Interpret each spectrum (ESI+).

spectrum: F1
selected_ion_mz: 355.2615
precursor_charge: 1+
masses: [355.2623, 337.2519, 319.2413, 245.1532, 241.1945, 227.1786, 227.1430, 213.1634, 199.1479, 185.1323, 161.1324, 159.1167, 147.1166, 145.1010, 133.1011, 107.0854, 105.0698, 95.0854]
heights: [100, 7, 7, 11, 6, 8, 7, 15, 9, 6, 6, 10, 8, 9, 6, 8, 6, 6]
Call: Composition C24H35O2+; not identified further. RT = 5.6 min.
Fragment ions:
  355.2623 = precursor
  337.2519 = C24H33O+ (loss of H2O)
  319.2413 = C24H31+ (loss of 2 H2O)
  245.1532 = C16H21O2+ (loss of C8H14)
  241.1945 = C18H25+ (loss of C6H10O2)
  227.1786 = C17H23+ (loss of C7H12O2)
  227.1430 = C16H19O+ (loss of C8H16O)
  213.1634 = C16H21+ (loss of C8H14O2)
  199.1479 = C15H19+ (loss of C9H16O2)
  185.1323 = C14H17+ (loss of C10H18O2)
  161.1324 = C12H17+ (loss of C12H18O2)
  159.1167 = C12H15+ (loss of C12H20O2)
  147.1166 = C11H15+
  145.1010 = C11H13+
  133.1011 = C10H13+
  107.0854 = C8H11+
  105.0698 = C8H9+
  95.0854 = C7H11+

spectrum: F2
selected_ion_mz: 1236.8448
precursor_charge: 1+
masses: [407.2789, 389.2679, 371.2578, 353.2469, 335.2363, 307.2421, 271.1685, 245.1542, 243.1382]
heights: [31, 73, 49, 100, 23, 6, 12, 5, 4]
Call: Not annotated. RT = 5.3 min

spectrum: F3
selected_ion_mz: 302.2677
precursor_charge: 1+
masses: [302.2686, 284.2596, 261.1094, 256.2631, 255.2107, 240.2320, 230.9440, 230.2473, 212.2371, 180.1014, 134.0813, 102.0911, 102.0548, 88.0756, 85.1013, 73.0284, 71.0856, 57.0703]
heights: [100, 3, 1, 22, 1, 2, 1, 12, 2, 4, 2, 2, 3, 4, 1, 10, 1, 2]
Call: Ion C17H36NO3+, likely [M+H]+ of C17H35NO3; structure open. RT = 5.5 min.
Fragment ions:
  302.2686 = precursor
  256.2631 = C16H34NO+ (loss of CH2O2)
  240.2320 = C15H30NO+ (loss of C2H6O2)
  230.2473 = C14H32NO+ (loss of C3H4O2)
  212.2371 = C14H30N+ (loss of C3H6O3)
  134.0813 = C5H12NO3+ (loss of C12H24)
  102.0911 = C5H12NO+
  102.0548 = C4H8NO2+
  88.0756 = C4H10NO+
  73.0284 = C3H5O2+
  57.0703 = C4H9+

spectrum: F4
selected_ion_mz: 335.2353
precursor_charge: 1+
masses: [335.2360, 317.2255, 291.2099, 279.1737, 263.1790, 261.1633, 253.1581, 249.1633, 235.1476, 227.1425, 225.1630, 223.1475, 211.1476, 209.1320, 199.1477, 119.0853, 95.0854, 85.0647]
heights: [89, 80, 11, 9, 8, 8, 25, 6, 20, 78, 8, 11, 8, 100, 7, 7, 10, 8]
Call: Tentative composition C24H31O+. Possibly formed in the source. RT = 5.2 min.
Fragment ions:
  335.2360 = precursor
  317.2255 = C24H29+ (loss of H2O)
  291.2099 = C22H27+ (loss of C2H4O)
  279.1737 = C20H23O+ (loss of C4H8)
  263.1790 = C20H23+ (loss of C4H8O)
  261.1633 = C20H21+ (loss of C4H10O)
  253.1581 = C18H21O+ (loss of C6H10)
  249.1633 = C19H21+ (loss of C5H10O)
  235.1476 = C18H19+ (loss of C6H12O)
  227.1425 = C16H19O+ (loss of C8H12)
  225.1630 = C17H21+ (loss of C7H10O)
  223.1475 = C17H19+ (loss of C7H12O)
  211.1476 = C16H19+ (loss of C8H12O)
  209.1320 = C16H17+ (loss of C8H14O)
  199.1477 = C15H19+ (loss of C9H12O)
  119.0853 = C9H11+
  95.0854 = C7H11+
  85.0647 = C5H9O+

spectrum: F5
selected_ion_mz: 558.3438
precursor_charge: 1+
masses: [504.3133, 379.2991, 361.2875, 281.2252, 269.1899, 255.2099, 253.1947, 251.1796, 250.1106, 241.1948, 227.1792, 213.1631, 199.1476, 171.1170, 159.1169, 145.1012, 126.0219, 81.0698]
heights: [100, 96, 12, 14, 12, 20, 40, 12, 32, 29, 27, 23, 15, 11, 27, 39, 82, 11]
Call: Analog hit: Taurocholic acid | CC(CCC(=O)NCCS(=O)(=O)O)C1CCC2C3C(O)CC4CC(O)CCC4(C)C3CC(O)C12C | [M+H]+ | delta +42.0470 | +C3H6. (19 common, 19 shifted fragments) Formula C29H51NO7S, [M+H]+. The link is tentative. RT = 5.3 min.
Fragment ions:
  504.3133 = C29H46NO4S+ (loss of 3 H2O)
  379.2991 = C27H39O+ (loss of C2H13NO6S)
  281.2252 = C21H29+
  269.1899 = C19H25O+
  255.2099 = C19H27+
  253.1947 = C19H25+
  251.1796 = C19H23+
  250.1106 = C10H20NO4S+
  241.1948 = C18H25+
  227.1792 = C17H23+
  213.1631 = C16H21+
  199.1476 = C15H19+
  171.1170 = C13H15+
  159.1169 = C12H15+
  145.1012 = C11H13+
  126.0219 = C2H8NO3S+
  81.0698 = C6H9+

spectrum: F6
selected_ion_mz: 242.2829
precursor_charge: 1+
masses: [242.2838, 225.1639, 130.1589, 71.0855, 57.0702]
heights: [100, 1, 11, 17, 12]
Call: Composition C16H36N+; not identified further. RT = 5.7 min.
Fragment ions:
  242.2838 = precursor
  130.1589 = C8H20N+ (loss of C8H16)
  71.0855 = C5H11+ (loss of C11H25N)
  57.0702 = C4H9+ (loss of C12H27N)

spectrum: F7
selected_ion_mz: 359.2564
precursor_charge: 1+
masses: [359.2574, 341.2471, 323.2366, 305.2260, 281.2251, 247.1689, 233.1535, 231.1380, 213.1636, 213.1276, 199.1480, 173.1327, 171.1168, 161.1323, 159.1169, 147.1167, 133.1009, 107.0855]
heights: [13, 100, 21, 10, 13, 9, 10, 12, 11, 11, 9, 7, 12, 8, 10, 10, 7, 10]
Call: Composition C23H35O3+; not identified further. Class: Steroids and steroid derivatives. RT = 5.2 min.
Fragment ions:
  359.2574 = precursor
  341.2471 = C23H33O2+ (loss of H2O)
  323.2366 = C23H31O+ (loss of 2 H2O)
  305.2260 = C23H29+ (loss of 3 H2O)
  247.1689 = C16H23O2+ (loss of C7H12O)
  233.1535 = C15H21O2+ (loss of C8H14O)
  231.1380 = C15H19O2+ (loss of C8H16O)
  213.1636 = C16H21+ (loss of C7H14O3)
  213.1276 = C15H17O+ (loss of C8H18O2)
  199.1480 = C15H19+ (loss of C8H16O3)
  173.1327 = C13H17+ (loss of C10H18O3)
  171.1168 = C13H15+ (loss of C10H20O3)
  161.1323 = C12H17+ (loss of C11H18O3)
  159.1169 = C12H15+
  147.1167 = C11H15+
  133.1009 = C10H13+
  107.0855 = C8H11+

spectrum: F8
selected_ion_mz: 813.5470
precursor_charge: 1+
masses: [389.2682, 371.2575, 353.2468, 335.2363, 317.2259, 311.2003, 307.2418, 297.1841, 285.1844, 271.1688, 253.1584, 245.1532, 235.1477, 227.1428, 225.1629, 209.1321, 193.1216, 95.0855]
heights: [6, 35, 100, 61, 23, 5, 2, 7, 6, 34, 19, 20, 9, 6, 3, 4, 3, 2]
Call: Composition C48H77O10+; not identified further. RT = 5.2 min.
Chance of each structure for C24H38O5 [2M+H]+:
  0.30 3-alpha-7-beta-12-keto, CC(CCC(=O)O)C1CCC2C3C(O)CC4CC(O)CCC4(C)C3CC(=O)C12C
  0.70 other
Fragment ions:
  389.2682 = C24H37O4+
  371.2575 = C24H35O3+
  353.2468 = C24H33O2+
  335.2363 = C24H31O+
  317.2259 = C24H29+
  311.2003 = C21H27O2+
  297.1841 = C20H25O2+
  285.1844 = C19H25O2+
  271.1688 = C18H23O2+
  253.1584 = C18H21O+
  245.1532 = C16H21O2+
  235.1477 = C18H19+
  227.1428 = C16H19O+
  209.1321 = C16H17+

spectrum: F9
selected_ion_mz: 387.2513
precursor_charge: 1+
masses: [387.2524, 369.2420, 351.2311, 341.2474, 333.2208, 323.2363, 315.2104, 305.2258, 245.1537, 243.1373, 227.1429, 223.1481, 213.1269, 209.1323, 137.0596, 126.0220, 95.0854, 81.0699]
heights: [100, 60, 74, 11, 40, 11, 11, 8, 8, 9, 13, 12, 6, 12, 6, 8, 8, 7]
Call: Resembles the [M+H-H2O]+ spectrum of Dehydrocholic acid (CC(CCC(=O)O)C1CCC2C3C(=O)CC4CC(=O)CCC4(C)C3CC(=O)C12C, m/z 385.2373); the precursor differs by +H2. (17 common, 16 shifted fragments) That gives C24H35O4+. Treat the relationship as a lead only. RT = 5.1 min.
Fragment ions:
  387.2524 = precursor
  369.2420 = C24H33O3+ (loss of H2O)
  351.2311 = C24H31O2+ (loss of 2 H2O)
  341.2474 = C23H33O2+ (loss of CH2O2)
  333.2208 = C24H29O+ (loss of 3 H2O)
  323.2363 = C23H31O+ (loss of CH2O2 + H2O)
  305.2258 = C23H29+ (loss of CH6O4)
  245.1537 = C16H21O2+ (loss of C8H14O2)
  243.1373 = C16H19O2+ (loss of C8H16O2)
  227.1429 = C16H19O+ (loss of C8H16O3)
  223.1481 = C17H19+ (loss of C7H16O4)
  213.1269 = C15H17O+ (loss of C9H18O3)
  209.1323 = C16H17+ (loss of C8H18O4)
  95.0854 = C7H11+

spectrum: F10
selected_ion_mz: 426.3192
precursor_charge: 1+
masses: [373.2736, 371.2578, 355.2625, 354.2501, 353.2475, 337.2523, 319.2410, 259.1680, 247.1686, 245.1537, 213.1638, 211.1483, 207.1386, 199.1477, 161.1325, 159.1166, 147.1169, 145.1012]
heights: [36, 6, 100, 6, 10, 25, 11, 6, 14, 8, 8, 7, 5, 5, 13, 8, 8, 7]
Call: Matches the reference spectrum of cholic acid. Formula C24H40O5, ion [M+NH4]+, structure CC(CCC(=O)O)C1CCC2C3C(O)CC4CC(O)CCC4(C)C3CC(O)C12C. RT = 5.1 min.
Fragment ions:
  373.2736 = C24H37O3+ (loss of 2 H2O + NH3)
  355.2625 = C24H35O2+ (loss of H9NO3)
  337.2523 = C24H33O+ (loss of H11NO4)
  213.1638 = C16H21+
  211.1483 = C16H19+
  207.1386 = C13H19O2+
  199.1477 = C15H19+
  161.1325 = C12H17+
  159.1166 = C12H15+
  147.1169 = C11H15+
  145.1012 = C11H13+

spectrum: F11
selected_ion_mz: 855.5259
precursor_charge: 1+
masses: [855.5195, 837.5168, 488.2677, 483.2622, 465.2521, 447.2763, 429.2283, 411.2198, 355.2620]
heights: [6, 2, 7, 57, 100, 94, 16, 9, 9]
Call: No annotation. RT = 5.1 min

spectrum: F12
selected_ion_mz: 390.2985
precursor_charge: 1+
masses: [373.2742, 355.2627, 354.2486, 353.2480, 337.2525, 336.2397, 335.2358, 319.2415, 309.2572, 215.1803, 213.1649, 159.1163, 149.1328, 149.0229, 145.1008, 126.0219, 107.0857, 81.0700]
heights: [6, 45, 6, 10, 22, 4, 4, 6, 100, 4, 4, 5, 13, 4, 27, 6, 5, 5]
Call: Composition C24H40NO3+; not identified further. RT = 5.5 min.
Chance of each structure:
  0.07 CC(CCC(=O)O)C1CCC2C3=CCC4CCCCC4(C)C3CC(=O)C21C as [M+NH4]+ (in silico)
  0.03 CC(CCC(=O)O)C1CCC2C3CCC4CC(N)CCC4(C)C3CC(=O)C12C as [M+H]+ (in silico)
  0.90 other
Fragment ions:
  373.2742 = C24H37O3+ (loss of NH3)
  355.2627 = C24H35O2+ (loss of H2O + NH3)
  337.2525 = C24H33O+ (loss of 2 H2O + NH3)
  319.2415 = C24H31+ (loss of H9NO3)
  309.2572 = C23H33+ (loss of CH7NO3)
  215.1803 = C16H23+ (loss of C8H17NO3)
  159.1163 = C12H15+
  149.1328 = C11H17+
  149.0229 = C8H5O3+
  145.1008 = C11H13+
  107.0857 = C8H11+
  81.0700 = C6H9+

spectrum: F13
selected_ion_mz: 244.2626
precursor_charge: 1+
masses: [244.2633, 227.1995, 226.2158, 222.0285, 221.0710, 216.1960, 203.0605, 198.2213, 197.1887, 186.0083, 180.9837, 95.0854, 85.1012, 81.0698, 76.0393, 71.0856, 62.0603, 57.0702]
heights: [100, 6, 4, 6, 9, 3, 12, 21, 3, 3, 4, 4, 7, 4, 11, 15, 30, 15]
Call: Ion C15H34NO+, likely [M+H]+ of C15H33NO; structure open. RT = 5.6 min.
Chance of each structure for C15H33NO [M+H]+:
  0.49 2-(tridecan-2-ylamino)ethanol, CCCCCCCCCCCC(C)NCCO
  0.04 2-tridecoxyethanamine, CCCCCCCCCCCCCOCCN
  0.03 1-(tridecan-2-ylamino)ethanol, CCCCCCCCCCCC(C)NC(C)O
  0.44 other
Fragment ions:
  244.2633 = precursor
  198.2213 = C13H28N+ (loss of C2H6O)
  95.0854 = C7H11+ (loss of C8H23NO)
  85.1012 = C6H13+ (loss of C9H21NO)
  81.0698 = C6H9+ (loss of C9H25NO)
  71.0856 = C5H11+ (loss of C10H23NO)
  62.0603 = C2H8NO+ (loss of C13H26)
  57.0702 = C4H9+ (loss of C11H25NO)

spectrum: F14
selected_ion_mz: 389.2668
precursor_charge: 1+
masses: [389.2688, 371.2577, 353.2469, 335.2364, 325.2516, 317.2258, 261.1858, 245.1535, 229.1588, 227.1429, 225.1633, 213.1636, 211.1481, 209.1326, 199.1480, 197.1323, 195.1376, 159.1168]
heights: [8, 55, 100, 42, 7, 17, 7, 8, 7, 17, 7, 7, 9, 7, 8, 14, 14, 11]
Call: Composition C24H37O4+; not identified further. Class: Steroids and steroid derivatives. RT = 5.3 min.
Fragment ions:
  389.2688 = precursor
  371.2577 = C24H35O3+ (loss of H2O)
  353.2469 = C24H33O2+ (loss of 2 H2O)
  335.2364 = C24H31O+ (loss of 3 H2O)
  325.2516 = C23H33O+ (loss of CH2O2 + H2O)
  317.2258 = C24H29+ (loss of H8O4)
  245.1535 = C16H21O2+ (loss of C8H16O2)
  229.1588 = C16H21O+ (loss of C8H16O3)
  227.1429 = C16H19O+ (loss of C8H18O3)
  225.1633 = C17H21+ (loss of C7H16O4)
  213.1636 = C16H21+ (loss of C8H16O4)
  211.1481 = C16H19+ (loss of C8H18O4)
  209.1326 = C16H17+ (loss of C8H20O4)
  199.1480 = C15H19+ (loss of C9H18O4)
  197.1323 = C15H17+ (loss of C9H20O4)
  195.1376 = C12H19O2+ (loss of C12H18O2)
  159.1168 = C12H15+

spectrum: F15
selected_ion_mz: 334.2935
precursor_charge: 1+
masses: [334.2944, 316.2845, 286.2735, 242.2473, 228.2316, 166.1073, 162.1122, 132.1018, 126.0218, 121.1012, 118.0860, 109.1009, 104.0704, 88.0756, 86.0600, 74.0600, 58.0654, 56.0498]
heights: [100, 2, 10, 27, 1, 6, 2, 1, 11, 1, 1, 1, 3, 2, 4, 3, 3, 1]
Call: Ion C18H40NO4+, likely [M+H]+ of C18H39NO4; structure open. RT = 5.3 min.
Chance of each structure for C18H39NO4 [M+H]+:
  0.12 CCCCCCCCCCCC[N+]([O-])(CCO)CCOCCO (in silico)
  0.11 3-[2,3-dihydroxypropyl(dodecyl)amino]propane-1,2-diol, CCCCCCCCCCCCN(CC(O)CO)CC(O)CO
  0.77 other
Fragment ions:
  334.2944 = precursor
  316.2845 = C18H38NO3+ (loss of H2O)
  286.2735 = C17H36NO2+ (loss of CH4O2)
  242.2473 = C15H32NO+ (loss of C3H8O3)
  166.1073 = C6H16NO4+ (loss of C12H24)
  162.1122 = C7H16NO3+ (loss of C11H24O)
  132.1018 = C6H14NO2+
  121.1012 = C9H13+
  104.0704 = C4H10NO2+
  88.0756 = C4H10NO+
  86.0600 = C4H8NO+
  74.0600 = C3H8NO+
  58.0654 = C3H8N+
  56.0498 = C3H6N+

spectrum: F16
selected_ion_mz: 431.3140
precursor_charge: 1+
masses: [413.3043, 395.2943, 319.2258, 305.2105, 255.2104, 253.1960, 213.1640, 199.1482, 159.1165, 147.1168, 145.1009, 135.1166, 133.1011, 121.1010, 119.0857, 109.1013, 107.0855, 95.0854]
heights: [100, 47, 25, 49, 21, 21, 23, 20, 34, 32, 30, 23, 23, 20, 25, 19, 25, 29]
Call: Composition C27H43O4+; not identified further. RT = 5.2 min.
Fragment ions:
  413.3043 = C27H41O3+ (loss of H2O)
  395.2943 = C27H39O2+ (loss of 2 H2O)
  319.2258 = C20H31O3+ (loss of C7H12O)
  305.2105 = C19H29O3+ (loss of C8H14O)
  255.2104 = C19H27+ (loss of C8H16O4)
  213.1640 = C16H21+
  199.1482 = C15H19+
  159.1165 = C12H15+
  147.1168 = C11H15+
  145.1009 = C11H13+
  135.1166 = C10H15+
  133.1011 = C10H13+
  121.1010 = C9H13+
  119.0857 = C9H11+
  109.1013 = C8H13+
  107.0855 = C8H11+
  95.0854 = C7H11+

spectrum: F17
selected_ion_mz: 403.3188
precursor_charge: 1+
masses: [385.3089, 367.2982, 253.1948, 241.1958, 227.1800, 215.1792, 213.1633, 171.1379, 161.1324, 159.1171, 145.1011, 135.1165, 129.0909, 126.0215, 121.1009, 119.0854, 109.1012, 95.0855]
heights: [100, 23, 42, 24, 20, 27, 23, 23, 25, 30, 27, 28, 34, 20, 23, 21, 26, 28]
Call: Composition C26H43O3+; not identified further. Class: Steroids and steroid derivatives. RT = 5.5 min.
Fragment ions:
  385.3089 = C26H41O2+ (loss of H2O)
  367.2982 = C26H39O+ (loss of 2 H2O)
  241.1958 = C18H25+ (loss of C8H18O3)
  227.1800 = C17H23+ (loss of C9H20O3)
  215.1792 = C16H23+ (loss of C10H20O3)
  213.1633 = C16H21+ (loss of C10H22O3)
  171.1379 = C10H19O2+
  161.1324 = C12H17+
  159.1171 = C12H15+
  145.1011 = C11H13+
  135.1165 = C10H15+
  129.0909 = C7H13O2+
  121.1009 = C9H13+
  119.0854 = C9H11+
  109.1012 = C8H13+
  95.0855 = C7H11+

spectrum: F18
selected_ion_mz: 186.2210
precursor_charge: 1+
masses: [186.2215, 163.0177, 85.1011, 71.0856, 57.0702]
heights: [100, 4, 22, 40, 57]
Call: Composition C12H28N+; not identified further. Class: Organonitrogen compounds. RT = 5.4 min.
Fragment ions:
  186.2215 = precursor
  85.1011 = C6H13+ (loss of C6H15N)
  71.0856 = C5H11+ (loss of C7H17N)
  57.0702 = C4H9+ (loss of C8H19N)

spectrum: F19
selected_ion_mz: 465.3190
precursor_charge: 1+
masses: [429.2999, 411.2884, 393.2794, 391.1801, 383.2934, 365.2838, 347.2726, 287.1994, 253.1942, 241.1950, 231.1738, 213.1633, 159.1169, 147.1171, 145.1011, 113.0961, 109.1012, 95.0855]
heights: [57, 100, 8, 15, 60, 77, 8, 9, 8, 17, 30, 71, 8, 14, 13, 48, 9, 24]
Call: Composition C27H45O6+; not identified further. Class: Steroids and steroid derivatives. RT = 5.5 min.
Fragment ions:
  429.2999 = C27H41O4+ (loss of 2 H2O)
  411.2884 = C27H39O3+ (loss of 3 H2O)
  393.2794 = C27H37O2+ (loss of H8O4)
  383.2934 = C26H39O2+ (loss of CH6O4)
  365.2838 = C26H37O+ (loss of CH8O5)
  347.2726 = C26H35+ (loss of CH10O6)
  287.1994 = C19H27O2+ (loss of C8H18O4)
  253.1942 = C19H25+
  241.1950 = C18H25+
  231.1738 = C16H23O+
  213.1633 = C16H21+
  159.1169 = C12H15+
  147.1171 = C11H15+
  145.1011 = C11H13+
  113.0961 = C7H13O+
  109.1012 = C8H13+
  95.0855 = C7H11+

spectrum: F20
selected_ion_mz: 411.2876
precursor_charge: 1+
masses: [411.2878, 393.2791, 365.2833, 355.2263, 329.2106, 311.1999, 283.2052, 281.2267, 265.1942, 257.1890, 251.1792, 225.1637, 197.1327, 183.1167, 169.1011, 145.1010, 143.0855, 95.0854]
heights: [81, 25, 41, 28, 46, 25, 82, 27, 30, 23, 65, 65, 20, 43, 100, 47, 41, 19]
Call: Composition C27H39O3+; not identified further. Co-elutes with F19, which gives this ion as a fragment: possibly formed in the source. RT = 5.6 min.
Fragment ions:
  411.2878 = precursor
  393.2791 = C27H37O2+ (loss of H2O)
  365.2833 = C26H37O+ (loss of CH2O2)
  355.2263 = C23H31O3+ (loss of C4H8)
  329.2106 = C21H29O3+ (loss of C6H10)
  311.1999 = C21H27O2+ (loss of C6H12O)
  283.2052 = C20H27O+ (loss of C7H12O2)
  281.2267 = C21H29+ (loss of C6H10O3)
  265.1942 = C20H25+ (loss of C7H14O3)
  257.1890 = C18H25O+ (loss of C9H14O2)
  251.1792 = C19H23+ (loss of C8H16O3)
  225.1637 = C17H21+ (loss of C10H18O3)
  197.1327 = C15H17+
  183.1167 = C14H15+
  169.1011 = C13H13+
  145.1010 = C11H13+
  143.0855 = C11H11+
  95.0854 = C7H11+

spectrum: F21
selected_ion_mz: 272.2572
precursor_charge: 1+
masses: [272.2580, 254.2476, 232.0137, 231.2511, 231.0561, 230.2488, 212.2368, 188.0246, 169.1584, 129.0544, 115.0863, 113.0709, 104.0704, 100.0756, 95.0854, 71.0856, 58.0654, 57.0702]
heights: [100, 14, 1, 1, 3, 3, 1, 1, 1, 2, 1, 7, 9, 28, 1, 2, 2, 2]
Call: Ion C16H34NO2+, likely [M+H]+ of C16H33NO2; structure open. RT = 5.6 min.
Fragment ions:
  272.2580 = precursor
  254.2476 = C16H32NO+ (loss of H2O)
  104.0704 = C4H10NO2+ (loss of C12H24)
  100.0756 = C5H10NO+ (loss of C11H24O)
  71.0856 = C5H11+
  58.0654 = C3H8N+
  57.0702 = C4H9+

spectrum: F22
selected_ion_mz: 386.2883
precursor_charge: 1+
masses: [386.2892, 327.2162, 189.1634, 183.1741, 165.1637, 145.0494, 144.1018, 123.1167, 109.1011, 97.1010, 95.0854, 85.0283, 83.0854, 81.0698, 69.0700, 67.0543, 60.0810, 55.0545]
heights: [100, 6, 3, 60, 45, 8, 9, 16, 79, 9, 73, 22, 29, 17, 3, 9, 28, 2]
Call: Composition C21H40NO5+; not identified further. RT = 5.4 min.
Fragment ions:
  386.2892 = precursor
  327.2162 = C18H31O5+ (loss of C3H9N)
  183.1741 = C12H23O+
  165.1637 = C12H21+
  145.0494 = C6H9O4+
  144.1018 = C7H14NO2+
  123.1167 = C9H15+
  109.1011 = C8H13+
  97.1010 = C7H13+
  95.0854 = C7H11+
  85.0283 = C4H5O2+
  83.0854 = C6H11+
  81.0698 = C6H9+
  69.0700 = C5H9+
  67.0543 = C5H7+
  60.0810 = C3H10N+

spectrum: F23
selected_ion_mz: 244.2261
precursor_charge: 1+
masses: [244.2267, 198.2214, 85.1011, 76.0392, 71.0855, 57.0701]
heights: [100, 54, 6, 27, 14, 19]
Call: [M+H]+ of C14H29NO2; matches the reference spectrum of CCCCCCCCCCCCNCC(=O)O. The spectrum does not place double bonds or branches. RT = 5.5 min.
Fragment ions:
  244.2267 = precursor
  198.2214 = C13H28N+ (loss of CH2O2)
  85.1011 = C6H13+ (loss of C8H17NO2)
  76.0392 = C2H6NO2+ (loss of C12H24)
  71.0855 = C5H11+ (loss of C9H19NO2)
  57.0701 = C4H9+ (loss of C10H21NO2)

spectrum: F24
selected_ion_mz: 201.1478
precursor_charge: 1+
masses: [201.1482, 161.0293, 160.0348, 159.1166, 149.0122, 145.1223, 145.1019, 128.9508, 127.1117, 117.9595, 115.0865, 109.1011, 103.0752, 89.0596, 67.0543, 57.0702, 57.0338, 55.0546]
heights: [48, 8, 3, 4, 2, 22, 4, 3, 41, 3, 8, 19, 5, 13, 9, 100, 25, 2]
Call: Composition C11H21O3+; not identified further. RT = 5.1 min.
Fragment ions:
  201.1482 = precursor
  145.1223 = C8H17O2+ (loss of C3H4O)
  127.1117 = C8H15O+ (loss of C3H6O2)
  109.1011 = C8H13+ (loss of C3H8O3)
  103.0752 = C5H11O2+ (loss of C6H10O)
  67.0543 = C5H7+ (loss of C6H14O3)
  57.0702 = C4H9+ (loss of C7H12O3)
  57.0338 = C3H5O+ (loss of C8H16O2)

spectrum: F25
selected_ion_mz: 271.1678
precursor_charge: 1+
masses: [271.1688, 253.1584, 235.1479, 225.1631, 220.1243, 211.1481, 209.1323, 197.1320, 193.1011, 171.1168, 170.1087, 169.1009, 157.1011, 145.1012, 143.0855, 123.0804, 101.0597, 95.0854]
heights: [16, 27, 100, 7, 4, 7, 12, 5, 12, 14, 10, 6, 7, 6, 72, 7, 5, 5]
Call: Composition C18H23O2+; not identified further. RT = 5.2 min.
Fragment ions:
  271.1688 = precursor
  253.1584 = C18H21O+ (loss of H2O)
  235.1479 = C18H19+ (loss of 2 H2O)
  225.1631 = C17H21+ (loss of CH2O2)
  211.1481 = C16H19+ (loss of C2H4O2)
  209.1323 = C16H17+ (loss of C2H6O2)
  197.1320 = C15H17+ (loss of C3H6O2)
  193.1011 = C15H13+ (loss of C3H10O2)
  171.1168 = C13H15+ (loss of C5H8O2)
  170.1087 = C13H14+•
  169.1009 = C13H13+ (loss of C5H10O2)
  157.1011 = C12H13+ (loss of C6H10O2)
  145.1012 = C11H13+ (loss of C7H10O2)
  143.0855 = C11H11+ (loss of C7H12O2)
  123.0804 = C8H11O+ (loss of C10H12O)
  101.0597 = C5H9O2+ (loss of C13H14)
  95.0854 = C7H11+ (loss of C11H12O2)

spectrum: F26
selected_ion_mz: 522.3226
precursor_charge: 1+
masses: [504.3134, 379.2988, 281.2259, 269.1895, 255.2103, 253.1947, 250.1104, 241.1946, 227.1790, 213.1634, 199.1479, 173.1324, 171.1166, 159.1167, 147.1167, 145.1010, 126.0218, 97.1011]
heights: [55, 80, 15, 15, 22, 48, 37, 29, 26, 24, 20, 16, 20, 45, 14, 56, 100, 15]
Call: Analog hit: Taurocholic acid | CC(CCC(=O)NCCS(=O)(=O)O)C1CCC2C3C(O)CC4CC(O)CCC4(C)C3CC(O)C12C | [M+H-2H2O]+ | delta +42.0470 | +C3H6. (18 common, 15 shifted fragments) That gives C29H48NO5S+. The formula is firmer than the structure. RT = 5.3 min.
Fragment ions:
  504.3134 = C29H46NO4S+ (loss of H2O)
  379.2988 = C27H39O+ (loss of C2H9NO4S)
  269.1895 = C19H25O+
  255.2103 = C19H27+
  253.1947 = C19H25+
  250.1104 = C10H20NO4S+
  241.1946 = C18H25+
  227.1790 = C17H23+
  213.1634 = C16H21+
  199.1479 = C15H19+
  173.1324 = C13H17+
  171.1166 = C13H15+
  159.1167 = C12H15+
  147.1167 = C11H15+
  145.1010 = C11H13+
  126.0218 = C2H8NO3S+

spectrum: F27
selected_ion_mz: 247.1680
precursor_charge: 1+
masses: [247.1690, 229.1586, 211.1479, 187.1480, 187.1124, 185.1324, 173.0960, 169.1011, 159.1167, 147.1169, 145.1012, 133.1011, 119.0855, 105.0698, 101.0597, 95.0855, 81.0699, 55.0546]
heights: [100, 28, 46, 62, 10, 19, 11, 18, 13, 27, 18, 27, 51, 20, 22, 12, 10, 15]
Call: Composition C16H23O2+; not identified further. RT = 5.7 min.
Fragment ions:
  247.1690 = precursor
  229.1586 = C16H21O+ (loss of H2O)
  211.1479 = C16H19+ (loss of 2 H2O)
  187.1480 = C14H19+ (loss of C2H4O2)
  187.1124 = C13H15O+ (loss of C3H8O)
  185.1324 = C14H17+ (loss of C2H6O2)
  173.0960 = C12H13O+ (loss of C4H10O)
  169.1011 = C13H13+ (loss of C3H10O2)
  159.1167 = C12H15+ (loss of C4H8O2)
  147.1169 = C11H15+ (loss of C5H8O2)
  145.1012 = C11H13+ (loss of C5H10O2)
  133.1011 = C10H13+ (loss of C6H10O2)
  119.0855 = C9H11+ (loss of C7H12O2)
  105.0698 = C8H9+ (loss of C8H14O2)
  101.0597 = C5H9O2+ (loss of C11H14)
  95.0855 = C7H11+ (loss of C9H12O2)
  81.0699 = C6H9+ (loss of C10H14O2)
  55.0546 = C4H7+ (loss of C12H16O2)

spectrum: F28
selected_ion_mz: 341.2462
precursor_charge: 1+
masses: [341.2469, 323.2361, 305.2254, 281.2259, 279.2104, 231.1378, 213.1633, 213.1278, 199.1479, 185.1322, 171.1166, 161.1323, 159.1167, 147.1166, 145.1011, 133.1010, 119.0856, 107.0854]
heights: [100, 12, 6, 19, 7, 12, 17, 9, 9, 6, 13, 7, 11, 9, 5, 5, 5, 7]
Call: Composition C23H33O2+; not identified further. RT = 5.2 min.
Fragment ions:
  341.2469 = precursor
  323.2361 = C23H31O+ (loss of H2O)
  305.2254 = C23H29+ (loss of 2 H2O)
  281.2259 = C21H29+ (loss of C2H4O2)
  279.2104 = C21H27+ (loss of C2H6O2)
  231.1378 = C15H19O2+ (loss of C8H14)
  213.1633 = C16H21+ (loss of C7H12O2)
  213.1278 = C15H17O+ (loss of C8H16O)
  199.1479 = C15H19+ (loss of C8H14O2)
  185.1322 = C14H17+ (loss of C9H16O2)
  171.1166 = C13H15+ (loss of C10H18O2)
  161.1323 = C12H17+ (loss of C11H16O2)
  159.1167 = C12H15+ (loss of C11H18O2)
  147.1166 = C11H15+ (loss of C12H18O2)
  145.1011 = C11H13+ (loss of C12H20O2)
  133.1010 = C10H13+
  119.0856 = C9H11+
  107.0854 = C8H11+

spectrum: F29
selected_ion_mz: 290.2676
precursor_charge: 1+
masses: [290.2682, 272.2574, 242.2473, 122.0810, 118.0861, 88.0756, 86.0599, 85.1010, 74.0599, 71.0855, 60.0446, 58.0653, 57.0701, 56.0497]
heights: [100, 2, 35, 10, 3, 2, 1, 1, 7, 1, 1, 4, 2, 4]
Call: Ion C16H36NO3+, likely [M+H]+ of C16H35NO3; structure open. Class: Organonitrogen compounds. RT = 5.3 min.
Chance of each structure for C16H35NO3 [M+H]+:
  0.49 N,N-bis(2-hydroxyethyl)dodecan-1-amine oxide, CCCCCCCCCCCC[N+]([O-])(CCO)CCO
  0.51 other
Fragment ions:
  290.2682 = precursor
  272.2574 = C16H34NO2+ (loss of H2O)
  242.2473 = C15H32NO+ (loss of CH4O2)
  122.0810 = C4H12NO3+ (loss of C12H24)
  118.0861 = C5H12NO2+ (loss of C11H24O)
  88.0756 = C4H10NO+
  86.0599 = C4H8NO+
  74.0599 = C3H8NO+
  58.0653 = C3H8N+
  57.0701 = C4H9+
  56.0497 = C3H6N+

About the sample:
Species: Panthera leo
MS platform: Q Exactive
Run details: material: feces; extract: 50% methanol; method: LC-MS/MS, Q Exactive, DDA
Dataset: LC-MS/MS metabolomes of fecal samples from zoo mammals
Keywords: Feces
Accession: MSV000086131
